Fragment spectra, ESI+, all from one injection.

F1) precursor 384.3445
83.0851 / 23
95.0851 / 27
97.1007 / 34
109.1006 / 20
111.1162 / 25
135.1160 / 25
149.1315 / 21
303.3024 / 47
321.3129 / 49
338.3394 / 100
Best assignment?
Likely formula C23H45NO3 ([M+H]+, ion C23H46NO3+). Estimated probability 0.93. tR 410 s. Collision energy 27.
Fragment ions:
  83.0851 C6H11+
  95.0851 C7H11+
  97.1007 C7H13+
  109.1006 C8H13+
  111.1162 C8H15+
  135.1160 C10H15+
  149.1315 C11H17+
  303.3024 C22H39+ (CH7NO3 lost)
  321.3129 C22H41O+ (CH5NO2 lost)
  338.3394 C22H44NO+ (CH2O2 lost)
Ranked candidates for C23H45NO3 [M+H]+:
  13% 23-amino-23-oxotricosanoic acid, NC(=O)CCCCCCCCCCCCCCCCCCCCCC(=O)O
  87% none of these

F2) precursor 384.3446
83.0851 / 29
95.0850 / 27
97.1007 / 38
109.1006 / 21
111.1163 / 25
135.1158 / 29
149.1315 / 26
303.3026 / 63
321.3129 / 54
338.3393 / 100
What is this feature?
Likely formula C23H45NO3 ([M+H]+, ion C23H46NO3+). Estimated probability 0.93. tR 395 s. Collision energy 27.
Fragment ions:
  83.0851 C6H11+
  95.0850 C7H11+
  97.1007 C7H13+
  109.1006 C8H13+
  111.1163 C8H15+
  135.1158 C10H15+
  149.1315 C11H17+
  303.3026 C22H39+ (CH7NO3 lost)
  321.3129 C22H41O+ (CH5NO2 lost)
  338.3393 C22H44NO+ (CH2O2 lost)
Ranked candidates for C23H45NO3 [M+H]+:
  13% 23-amino-23-oxotricosanoic acid, NC(=O)CCCCCCCCCCCCCCCCCCCCCC(=O)O
  87% none of these

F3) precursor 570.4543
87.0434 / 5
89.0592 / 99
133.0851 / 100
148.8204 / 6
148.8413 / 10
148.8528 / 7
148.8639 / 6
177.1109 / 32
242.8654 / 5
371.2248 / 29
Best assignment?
Likely formula C29H60O9 ([M+NH4]+, ion C29H64NO9+). Estimated probability 0.93. tR 389 s. Collision energy 27.
Fragment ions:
  87.0434 C4H7O2+
  89.0592 C4H9O2+
  133.0851 C6H13O3+
  177.1109 C8H17O4+
  371.2248 C16H35O9+ (C13H29N lost)
Ranked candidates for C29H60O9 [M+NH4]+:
  26% CCCCCCCCCCCC(C)OCCOCCOCCOCCOCCOCCOCCOCCO
  14% CCCCCCCCCCCCCOCCOCCOCCOCCOCCOCCOCCOCCO
  4% CCCCCCCCCCC(CC)OCCOCCOCCOCCOCCOCCOCCOCCO (in silico)
  3% CCCCCCC(CCCCCC)OCCOCCOCCOCCOCCOCCOCCOCCO (in silico)
  53% none of these

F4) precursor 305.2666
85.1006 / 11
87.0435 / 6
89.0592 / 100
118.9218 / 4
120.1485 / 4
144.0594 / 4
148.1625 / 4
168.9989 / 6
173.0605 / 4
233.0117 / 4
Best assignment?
Likely formula C17H36O4 ([M+H]+, ion C17H37O4+). Class: Organooxygen compounds. Estimated probability 0.94. tR 402 s. Collision energy 27.
Fragment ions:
  85.1006 C6H13+
  87.0435 C4H7O2+
Ranked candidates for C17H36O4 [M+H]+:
  17% CCCCCCCCCCOCCOCCOCC(C)O (in silico)
  3% CCCCCCCCCCOCCOCCOCCCO (in silico)
  80% none of these

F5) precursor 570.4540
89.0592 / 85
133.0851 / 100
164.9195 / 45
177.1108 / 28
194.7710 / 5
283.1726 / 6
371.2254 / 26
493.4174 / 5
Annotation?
Likely formula C29H60O9 ([M+NH4]+, ion C29H64NO9+). Estimated probability 0.93. tR 405 s. Collision energy 27.
Fragment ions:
  89.0592 C4H9O2+
  133.0851 C6H13O3+
  177.1108 C8H17O4+
  283.1726 C12H27O7+
  371.2254 C16H35O9+ (C13H29N lost)
Ranked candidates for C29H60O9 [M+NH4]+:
  26% CCCCCCCCCCCC(C)OCCOCCOCCOCCOCCOCCOCCOCCO
  14% CCCCCCCCCCCCCOCCOCCOCCOCCOCCOCCOCCOCCO
  4% CCCCCCCCCCC(CC)OCCOCCOCCOCCOCCOCCOCCOCCO (in silico)
  3% CCCCCCC(CCCCCC)OCCOCCOCCOCCOCCOCCOCCOCCO (in silico)
  53% none of these

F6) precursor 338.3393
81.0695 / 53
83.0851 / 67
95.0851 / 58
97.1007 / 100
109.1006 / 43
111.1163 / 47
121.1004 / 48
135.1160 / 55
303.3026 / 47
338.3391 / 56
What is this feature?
Composition C22H44NO+; not identified further. Class: Fatty Acyls. May be an in-source fragment. Estimated probability 1.00. tR 386 s. Collision energy 27.
Fragment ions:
  81.0695 C6H9+
  83.0851 C6H11+
  95.0851 C7H11+
  97.1007 C7H13+
  109.1006 C8H13+
  111.1163 C8H15+
  121.1004 C9H13+
  135.1160 C10H15+
  303.3026 C22H39+ (H2O + NH3 lost)
  338.3391 C22H44NO+ precursor

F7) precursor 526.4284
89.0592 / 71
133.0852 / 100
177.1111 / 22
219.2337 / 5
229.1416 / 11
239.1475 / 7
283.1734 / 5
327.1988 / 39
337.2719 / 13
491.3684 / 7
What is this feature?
Likely formula C27H56O8 ([M+NH4]+, ion C27H60NO8+). Class: Organooxygen compounds. Estimated probability 0.97. tR 401 s. Collision energy 27.
Fragment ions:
  229.1416 C12H21O4+
  239.1475 C10H23O6+
  283.1734 C12H27O7+
  327.1988 C14H31O8+ (C13H29N lost)
Ranked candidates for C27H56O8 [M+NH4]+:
  19% CCCCCCCCCCCCCOCCOCCOCCOCCOCCOCCOCCO
  10% CCCCCCCCCCCC(C)OCCOCCOCCOCCOCCOCCOCCO (in silico)
  71% none of these

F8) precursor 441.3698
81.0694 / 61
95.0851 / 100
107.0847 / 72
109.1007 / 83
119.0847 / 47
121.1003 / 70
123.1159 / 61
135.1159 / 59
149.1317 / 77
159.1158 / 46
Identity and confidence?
Composition C30H49O2+; not identified further. Class: Prenol lipids. Estimated probability 1.00. tR 399 s. Collision energy 27.
Fragment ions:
  81.0694 C6H9+
  95.0851 C7H11+
  107.0847 C8H11+
  109.1007 C8H13+
  119.0847 C9H11+
  121.1003 C9H13+
  123.1159 C9H15+
  135.1159 C10H15+
  149.1317 C11H17+
  159.1158 C12H15+
Ranked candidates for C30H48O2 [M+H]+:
  8% allobetulone, CC1(C)CCC23CCC4(C)C(CCC5C6(C)CCC(=O)C(C)(C)C6CCC54C)C2C1OC3
  4% Betulinaldehyde, C=C(C)C1CCC2(C=O)CCC3(C)C(CCC4C5(C)CCC(O)C(C)(C)C5CCC43C)C12
  4% CC1(C)CCC23CCC4(C)C(CCC5C6(C)C(=O)CCC(C)(C)C6CCC54C)C2C1OC3
  3% C=C(C=O)C1CCC2(C)CCC3(C)C(CCC4C5(C)CCC(O)C(C)(C)C5CCC43C)C12
  81% none of these

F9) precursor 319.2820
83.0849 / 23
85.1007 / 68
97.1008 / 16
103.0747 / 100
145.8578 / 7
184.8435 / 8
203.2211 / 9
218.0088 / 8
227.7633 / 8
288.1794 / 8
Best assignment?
Likely formula C18H38O4 ([M+H]+, ion C18H39O4+). Class: Organooxygen compounds. Estimated probability 0.94. tR 387 s. Collision energy 27.
Fragment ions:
  83.0849 C6H11+
  85.1007 C6H13+
  97.1008 C7H13+
  103.0747 C5H11O2+
Ranked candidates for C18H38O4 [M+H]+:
  11% 1-[2-[2-(2-methoxyethoxy)ethoxy]ethoxy]undecane, CCCCCCCCCCCOCCOCCOCCOC
  89% none of these

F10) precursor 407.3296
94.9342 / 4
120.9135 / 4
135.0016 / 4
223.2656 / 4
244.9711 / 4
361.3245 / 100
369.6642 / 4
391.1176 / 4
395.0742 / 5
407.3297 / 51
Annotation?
Unassigned. tR 398 s. Collision energy 27.

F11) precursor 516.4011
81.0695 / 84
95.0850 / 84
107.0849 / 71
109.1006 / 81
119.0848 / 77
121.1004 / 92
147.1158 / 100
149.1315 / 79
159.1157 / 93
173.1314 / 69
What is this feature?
Likely formula C32H50O4 ([M+NH4]+, ion C32H54NO4+). Estimated probability 0.92. tR 389 s. Collision energy 27.
Fragment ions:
  81.0695 C6H9+
  95.0850 C7H11+
  107.0849 C8H11+
  109.1006 C8H13+
  119.0848 C9H11+
  121.1004 C9H13+
  147.1158 C11H15+
  149.1315 C11H17+
  159.1157 C12H15+
  173.1314 C13H17+

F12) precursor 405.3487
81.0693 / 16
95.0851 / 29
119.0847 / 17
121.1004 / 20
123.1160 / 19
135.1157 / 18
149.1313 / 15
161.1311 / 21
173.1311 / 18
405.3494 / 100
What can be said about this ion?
Composition C30H45+; not identified further. Estimated probability 0.98. tR 387 s. Collision energy 27.
Fragment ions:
  81.0693 C6H9+
  95.0851 C7H11+
  119.0847 C9H11+
  121.1004 C9H13+
  123.1160 C9H15+
  135.1157 C10H15+
  149.1313 C11H17+
  161.1311 C12H17+
  173.1311 C13H17+
  405.3494 C30H45+ precursor
Ranked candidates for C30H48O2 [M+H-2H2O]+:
  11% Ganodermadiol, CC(=CCCC(C)C1CCC2(C)C3=CCC4C(C)(CCC(O)C4(C)C)C3=CCC12C)CO
  89% none of these

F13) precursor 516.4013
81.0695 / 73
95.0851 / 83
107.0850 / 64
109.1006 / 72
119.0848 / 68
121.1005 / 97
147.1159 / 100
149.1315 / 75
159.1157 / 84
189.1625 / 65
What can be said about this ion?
Likely formula C32H50O4 ([M+NH4]+, ion C32H54NO4+). Estimated probability 0.92. tR 397 s. Collision energy 27.
Fragment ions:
  81.0695 C6H9+
  95.0851 C7H11+
  107.0850 C8H11+
  109.1006 C8H13+
  119.0848 C9H11+
  121.1005 C9H13+
  147.1159 C11H15+
  149.1315 C11H17+
  159.1157 C12H15+
  189.1625 C14H21+

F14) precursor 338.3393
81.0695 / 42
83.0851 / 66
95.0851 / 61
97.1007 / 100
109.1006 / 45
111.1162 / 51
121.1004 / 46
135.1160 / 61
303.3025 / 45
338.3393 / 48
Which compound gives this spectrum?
Composition C22H44NO+; not identified further. May be an in-source fragment. Estimated probability 1.00. tR 410 s. Collision energy 27.
Fragment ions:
  81.0695 C6H9+
  83.0851 C6H11+
  95.0851 C7H11+
  97.1007 C7H13+
  109.1006 C8H13+
  111.1162 C8H15+
  121.1004 C9H13+
  135.1160 C10H15+
  303.3025 C22H39+ (H2O + NH3 lost)
  338.3393 C22H44NO+ precursor

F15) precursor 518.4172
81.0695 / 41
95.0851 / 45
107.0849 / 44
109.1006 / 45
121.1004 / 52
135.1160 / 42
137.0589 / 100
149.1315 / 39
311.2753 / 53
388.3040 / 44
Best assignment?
Composition C32H56NO4+; not identified further. Estimated probability 0.98. tR 384 s. Collision energy 27.
Fragment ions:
  81.0695 C6H9+
  95.0851 C7H11+
  107.0849 C8H11+
  109.1006 C8H13+
  121.1004 C9H13+
  135.1160 C10H15+
  137.0589 C8H9O2+
  149.1315 C11H17+

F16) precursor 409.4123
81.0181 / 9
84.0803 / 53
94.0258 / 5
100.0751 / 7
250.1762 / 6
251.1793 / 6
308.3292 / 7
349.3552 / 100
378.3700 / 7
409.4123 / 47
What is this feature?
Composition C26H53N2O+; not identified further. Estimated probability 0.95. tR 385 s. Collision energy 27.
Fragment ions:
  84.0803 C5H10N+
  100.0751 C5H10NO+
  308.3292 C21H42N+ (C5H11NO lost)
  349.3552 C23H45N2+ (C3H8O lost)
  378.3700 C25H48NO+ (CH5N lost)
  409.4123 C26H53N2O+ precursor

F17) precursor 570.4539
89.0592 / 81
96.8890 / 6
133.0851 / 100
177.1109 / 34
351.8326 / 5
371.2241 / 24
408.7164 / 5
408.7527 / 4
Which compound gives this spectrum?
Likely formula C29H60O9 ([M+NH4]+, ion C29H64NO9+). Estimated probability 0.95. tR 398 s. Collision energy 27.
Fragment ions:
  89.0592 C4H9O2+
  133.0851 C6H13O3+
  177.1109 C8H17O4+
  371.2241 C16H35O9+ (C13H29N lost)
Ranked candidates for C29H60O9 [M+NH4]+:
  26% CCCCCCCCCCCC(C)OCCOCCOCCOCCOCCOCCOCCOCCO
  14% CCCCCCCCCCCCCOCCOCCOCCOCCOCCOCCOCCOCCO
  4% CCCCCCCCCCC(CC)OCCOCCOCCOCCOCCOCCOCCOCCO (in silico)
  3% CCCCCCC(CCCCCC)OCCOCCOCCOCCOCCOCCOCCOCCO (in silico)
  53% none of these

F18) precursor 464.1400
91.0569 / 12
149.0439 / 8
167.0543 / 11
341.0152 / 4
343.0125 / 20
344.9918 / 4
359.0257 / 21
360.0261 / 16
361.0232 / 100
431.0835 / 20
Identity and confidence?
No confident match or formula. tR 395 s. Collision energy 27.

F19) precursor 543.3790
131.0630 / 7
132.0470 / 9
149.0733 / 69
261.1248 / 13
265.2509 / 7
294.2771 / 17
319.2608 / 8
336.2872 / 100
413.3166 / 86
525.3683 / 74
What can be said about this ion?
Likely formula C29H54N2O5S ([M+H]+, ion C29H55N2O5S+). Estimated probability 0.94. tR 410 s. Collision energy 27.
Fragment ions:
  131.0630 C5H11N2S+
  132.0470 C5H10NOS+
  149.0733 C5H13N2OS+
  265.2509 C18H33O+
  294.2771 C19H36NO+
  319.2608 C21H35O2+
  336.2872 C21H38NO2+
  525.3683 C29H53N2O4S+ (H2O lost)
Ranked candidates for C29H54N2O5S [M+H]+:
  17% CCCCCCCCC=CCCCCCCCC(=O)SCCNC(=O)CCNC(=O)C(O)C(C)(C)CO (in silico)
  83% none of these

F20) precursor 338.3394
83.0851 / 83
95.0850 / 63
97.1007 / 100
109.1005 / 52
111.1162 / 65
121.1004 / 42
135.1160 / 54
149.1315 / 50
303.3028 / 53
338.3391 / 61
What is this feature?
Composition C22H44NO+; not identified further. May be an in-source fragment. Estimated probability 1.00. tR 393 s. Collision energy 27.
Fragment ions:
  83.0851 C6H11+
  95.0850 C7H11+
  97.1007 C7H13+
  109.1005 C8H13+
  111.1162 C8H15+
  121.1004 C9H13+
  135.1160 C10H15+
  149.1315 C11H17+ (C11H27NO lost)
  303.3028 C22H39+ (H2O + NH3 lost)
  338.3391 C22H44NO+ precursor

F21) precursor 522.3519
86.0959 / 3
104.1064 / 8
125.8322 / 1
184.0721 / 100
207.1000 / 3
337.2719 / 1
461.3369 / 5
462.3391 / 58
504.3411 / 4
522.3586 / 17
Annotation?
Composition C26H53NO7P+; not identified further. Estimated probability 0.99. tR 380 s. Collision energy 27.
Fragment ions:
  104.1064 C5H14NO+
  184.0721 C5H15NO4P+
  461.3369 C25H50O5P+ (CH3NO2 lost)
  522.3586 C26H53NO7P+ precursor

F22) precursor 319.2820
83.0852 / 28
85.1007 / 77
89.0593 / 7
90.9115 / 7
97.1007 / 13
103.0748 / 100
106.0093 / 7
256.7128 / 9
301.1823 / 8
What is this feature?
Likely formula C18H38O4 ([M+H]+, ion C18H39O4+). Estimated probability 0.95. tR 403 s. Collision energy 27.
Fragment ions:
  83.0852 C6H11+
  85.1007 C6H13+
  97.1007 C7H13+
  103.0748 C5H11O2+
Ranked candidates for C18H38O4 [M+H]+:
  11% 1-[2-[2-(2-methoxyethoxy)ethoxy]ethoxy]undecane, CCCCCCCCCCCOCCOCCOCCOC
  89% none of these

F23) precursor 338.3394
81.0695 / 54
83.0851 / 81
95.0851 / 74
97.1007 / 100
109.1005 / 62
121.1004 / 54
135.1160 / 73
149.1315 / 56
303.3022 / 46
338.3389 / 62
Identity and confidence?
Composition C22H44NO+; not identified further. May be an in-source fragment. Estimated probability 1.00. tR 402 s. Collision energy 27.
Fragment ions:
  81.0695 C6H9+
  83.0851 C6H11+
  95.0851 C7H11+
  97.1007 C7H13+
  109.1005 C8H13+
  121.1004 C9H13+
  135.1160 C10H15+
  149.1315 C11H17+ (C11H27NO lost)
  303.3022 C22H39+ (H2O + NH3 lost)
  338.3389 C22H44NO+ precursor

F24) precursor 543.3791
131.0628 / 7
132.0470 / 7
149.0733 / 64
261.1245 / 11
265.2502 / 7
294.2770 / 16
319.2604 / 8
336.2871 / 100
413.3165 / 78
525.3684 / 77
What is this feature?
Likely formula C29H54N2O5S ([M+H]+, ion C29H55N2O5S+). Estimated probability 0.95. tR 403 s. Collision energy 27.
Fragment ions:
  131.0628 C5H11N2S+
  132.0470 C5H10NOS+
  149.0733 C5H13N2OS+
  265.2502 C18H33O+
  294.2770 C19H36NO+
  319.2604 C21H35O2+
  336.2871 C21H38NO2+
  525.3684 C29H53N2O4S+ (H2O lost)
Ranked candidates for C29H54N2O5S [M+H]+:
  17% CCCCCCCCC=CCCCCCCCC(=O)SCCNC(=O)CCNC(=O)C(O)C(C)(C)CO (in silico)
  83% none of these

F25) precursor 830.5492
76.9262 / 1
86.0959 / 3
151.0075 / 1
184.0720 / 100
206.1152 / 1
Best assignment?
Unassigned. tR 408 s. Collision energy 27.

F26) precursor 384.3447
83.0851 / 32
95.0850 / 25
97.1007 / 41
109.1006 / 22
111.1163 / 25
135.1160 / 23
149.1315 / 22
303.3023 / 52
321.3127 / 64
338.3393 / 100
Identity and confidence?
Likely formula C23H45NO3 ([M+H]+, ion C23H46NO3+). Estimated probability 0.93. tR 388 s. Collision energy 27.
Fragment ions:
  83.0851 C6H11+
  95.0850 C7H11+
  97.1007 C7H13+
  109.1006 C8H13+
  111.1163 C8H15+
  135.1160 C10H15+
  149.1315 C11H17+
  303.3023 C22H39+ (CH7NO3 lost)
  321.3127 C22H41O+ (CH5NO2 lost)
  338.3393 C22H44NO+ (CH2O2 lost)
Ranked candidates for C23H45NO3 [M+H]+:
  13% 23-amino-23-oxotricosanoic acid, NC(=O)CCCCCCCCCCCCCCCCCCCCCC(=O)O
  87% none of these

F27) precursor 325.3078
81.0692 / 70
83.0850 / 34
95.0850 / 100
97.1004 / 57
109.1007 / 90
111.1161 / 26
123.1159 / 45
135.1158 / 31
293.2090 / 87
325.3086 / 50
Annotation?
Composition C21H41O2+; not identified further. Estimated probability 1.00. tR 405 s. Collision energy 27.
Fragment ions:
  81.0692 C6H9+
  83.0850 C6H11+
  95.0850 C7H11+
  97.1004 C7H13+
  109.1007 C8H13+
  111.1161 C8H15+
  123.1159 C9H15+
  135.1158 C10H15+ (C11H26O2 lost)
  325.3086 C21H41O2+ precursor

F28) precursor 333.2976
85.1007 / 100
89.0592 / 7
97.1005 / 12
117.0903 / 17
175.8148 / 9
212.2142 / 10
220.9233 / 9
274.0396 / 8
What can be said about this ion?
Likely formula C19H40O4 ([M+H]+, ion C19H41O4+). Estimated probability 0.94. tR 399 s. Collision energy 27.
Fragment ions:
  85.1007 C6H13+
  97.1005 C7H13+
  117.0903 C6H13O2+
Ranked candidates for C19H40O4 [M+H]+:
  26% 1-[1-(1-decoxypropan-2-yloxy)propan-2-yloxy]propan-2-ol, CCCCCCCCCCOCC(C)OCC(C)OCC(C)O
  11% 2-[2-(2-tridecoxyethoxy)ethoxy]ethanol, CCCCCCCCCCCCCOCCOCCOCCO
  3% CC(CO)OCC(C)OCC(C)OC(C)(C)C(C)CC(C)(C)C
  60% none of these

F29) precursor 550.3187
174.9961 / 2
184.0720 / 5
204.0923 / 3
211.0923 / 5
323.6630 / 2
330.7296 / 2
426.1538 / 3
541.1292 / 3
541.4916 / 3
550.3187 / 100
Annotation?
Unassigned. tR 409 s. Collision energy 27.

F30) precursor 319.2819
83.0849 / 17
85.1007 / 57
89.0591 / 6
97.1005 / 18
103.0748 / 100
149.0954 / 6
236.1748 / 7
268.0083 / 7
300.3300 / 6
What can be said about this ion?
Likely formula C18H38O4 ([M+H]+, ion C18H39O4+). Class: Organooxygen compounds. Estimated probability 0.95. tR 379 s. Collision energy 27.
Fragment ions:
  83.0849 C6H11+
  85.1007 C6H13+
  97.1005 C7H13+
  103.0748 C5H11O2+
Ranked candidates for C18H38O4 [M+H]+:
  11% 1-[2-[2-(2-methoxyethoxy)ethoxy]ethoxy]undecane, CCCCCCCCCCCOCCOCCOCCOC
  89% none of these

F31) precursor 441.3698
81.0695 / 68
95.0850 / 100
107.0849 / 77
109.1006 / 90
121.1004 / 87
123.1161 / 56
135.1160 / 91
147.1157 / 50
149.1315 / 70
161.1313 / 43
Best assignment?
Composition C30H49O2+; not identified further. Class: Prenol lipids. Estimated probability 1.00. tR 383 s. Collision energy 27.
Fragment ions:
  81.0695 C6H9+
  95.0850 C7H11+
  107.0849 C8H11+
  109.1006 C8H13+
  121.1004 C9H13+
  123.1161 C9H15+
  135.1160 C10H15+
  147.1157 C11H15+
  149.1315 C11H17+
  161.1313 C12H17+
Ranked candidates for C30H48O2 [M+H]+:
  8% allobetulone, CC1(C)CCC23CCC4(C)C(CCC5C6(C)CCC(=O)C(C)(C)C6CCC54C)C2C1OC3
  4% Betulinaldehyde, C=C(C)C1CCC2(C=O)CCC3(C)C(CCC4C5(C)CCC(O)C(C)(C)C5CCC43C)C12
  4% CC1(C)CCC23CCC4(C)C(CCC5C6(C)C(=O)CCC(C)(C)C6CCC54C)C2C1OC3
  3% C=C(C=O)C1CCC2(C)CCC3(C)C(CCC4C5(C)CCC(O)C(C)(C)C5CCC43C)C12
  81% none of these

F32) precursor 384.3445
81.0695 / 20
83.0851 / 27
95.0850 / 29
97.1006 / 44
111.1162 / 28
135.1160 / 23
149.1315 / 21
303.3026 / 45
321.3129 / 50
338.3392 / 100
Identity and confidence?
Likely formula C23H45NO3 ([M+H]+, ion C23H46NO3+). Estimated probability 0.93. tR 403 s. Collision energy 27.
Fragment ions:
  81.0695 C6H9+
  83.0851 C6H11+
  95.0850 C7H11+
  97.1006 C7H13+
  111.1162 C8H15+
  135.1160 C10H15+
  149.1315 C11H17+
  303.3026 C22H39+ (CH7NO3 lost)
  321.3129 C22H41O+ (CH5NO2 lost)
  338.3392 C22H44NO+ (CH2O2 lost)
Ranked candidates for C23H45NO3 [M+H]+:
  13% 23-amino-23-oxotricosanoic acid, NC(=O)CCCCCCCCCCCCCCCCCCCCCC(=O)O
  87% none of these

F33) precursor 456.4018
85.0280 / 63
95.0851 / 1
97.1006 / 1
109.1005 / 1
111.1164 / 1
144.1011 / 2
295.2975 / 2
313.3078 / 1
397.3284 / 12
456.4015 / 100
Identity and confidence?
Composition C27H54NO4+; not identified further. Class: Fatty Acyls. Estimated probability 1.00. tR 405 s. Collision energy 27.
Fragment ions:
  85.0280 C4H5O2+
  397.3284 C24H45O4+ (C3H9N lost)
  456.4015 C27H54NO4+ precursor

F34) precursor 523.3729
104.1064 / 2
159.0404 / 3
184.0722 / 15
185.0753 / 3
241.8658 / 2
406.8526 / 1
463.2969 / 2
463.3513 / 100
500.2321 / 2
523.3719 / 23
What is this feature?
Likely formula C32H52O4 ([M+Na]+, ion C32H52NaO4+). Estimated probability 0.92. tR 401 s. Collision energy 27.
Fragment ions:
  463.3513 C30H48NaO2+ (C2H4O2 lost)
  523.3719 C32H52NaO4+ precursor

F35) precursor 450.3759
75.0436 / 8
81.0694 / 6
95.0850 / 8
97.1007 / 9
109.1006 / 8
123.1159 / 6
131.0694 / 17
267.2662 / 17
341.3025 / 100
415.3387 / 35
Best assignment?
Likely formula C24H48O6 ([M+NH4]+, ion C24H52NO6+). Estimated probability 1.00. tR 407 s. Collision energy 27.
Fragment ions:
  75.0436 C3H7O2+
  81.0694 C6H9+
  95.0850 C7H11+
  97.1007 C7H13+
  109.1006 C8H13+
  123.1159 C9H15+
  131.0694 C6H11O3+
  341.3025 C21H41O3+ (C3H11NO3 lost)
  415.3387 C24H47O5+ (H2O + NH3 lost)
Ranked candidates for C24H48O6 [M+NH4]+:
  49% 3-(2,3-Dihydroxypropoxy)-2-hydroxypropyl stearate, CCCCCCCCCCCCCCCCCC(=O)OCC(O)COCC(O)CO
  9% CCCCCCCCCCCCCCCCCC(=O)OC(CO)COCC(O)CO
  7% CC(C)CCCCCCCCCCCCCCC(=O)OCC(O)COCC(O)CO
  4% [2-(2,3-dihydroxypropoxy)-3-hydroxypropyl] octadecanoate, CCCCCCCCCCCCCCCCCC(=O)OCC(CO)OCC(O)CO
  31% none of these

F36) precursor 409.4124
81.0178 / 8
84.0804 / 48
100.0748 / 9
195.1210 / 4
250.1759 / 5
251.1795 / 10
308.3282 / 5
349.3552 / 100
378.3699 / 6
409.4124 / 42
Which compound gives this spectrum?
Composition C26H53N2O+; not identified further. Estimated probability 0.95. tR 392 s. Collision energy 27.
Fragment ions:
  84.0804 C5H10N+
  100.0748 C5H10NO+
  308.3282 C21H42N+ (C5H11NO lost)
  349.3552 C23H45N2+ (C3H8O lost)
  378.3699 C25H48NO+ (CH5N lost)
  409.4124 C26H53N2O+ precursor

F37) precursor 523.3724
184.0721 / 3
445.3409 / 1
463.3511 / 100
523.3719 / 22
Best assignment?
Likely formula C32H52O4 ([M+Na]+, ion C32H52NaO4+). Estimated probability 0.94. tR 382 s. Collision energy 27.
Fragment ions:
  463.3511 C30H48NaO2+ (C2H4O2 lost)
  523.3719 C32H52NaO4+ precursor

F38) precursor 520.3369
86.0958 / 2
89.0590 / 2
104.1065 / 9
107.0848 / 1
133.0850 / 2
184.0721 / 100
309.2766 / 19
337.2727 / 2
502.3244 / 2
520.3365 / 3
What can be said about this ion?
Level 3: LPC 18:2 | C26H50NO7P | [M+H]+. tR 381 s. Collision energy 27.
Fragment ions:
  104.1065 C5H14NO+
  184.0721 C5H15NO4P+
  309.2766 C20H37O2+
  520.3365 C26H51NO7P+ precursor

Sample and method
Sample origin: Helicoverpa armigera
Mass spectrometer: Thermo Fusion Tribrid Orbitrap
Study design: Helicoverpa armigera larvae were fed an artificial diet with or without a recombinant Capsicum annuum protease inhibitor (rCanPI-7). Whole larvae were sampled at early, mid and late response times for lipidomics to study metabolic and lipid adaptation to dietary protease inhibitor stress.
This injection: treatment: artificial diet with rCanPI-7 protease inhibitor; medium: artificial diet; time: mid response (12-24 h); method: positive mode; material: whole larvae
Title: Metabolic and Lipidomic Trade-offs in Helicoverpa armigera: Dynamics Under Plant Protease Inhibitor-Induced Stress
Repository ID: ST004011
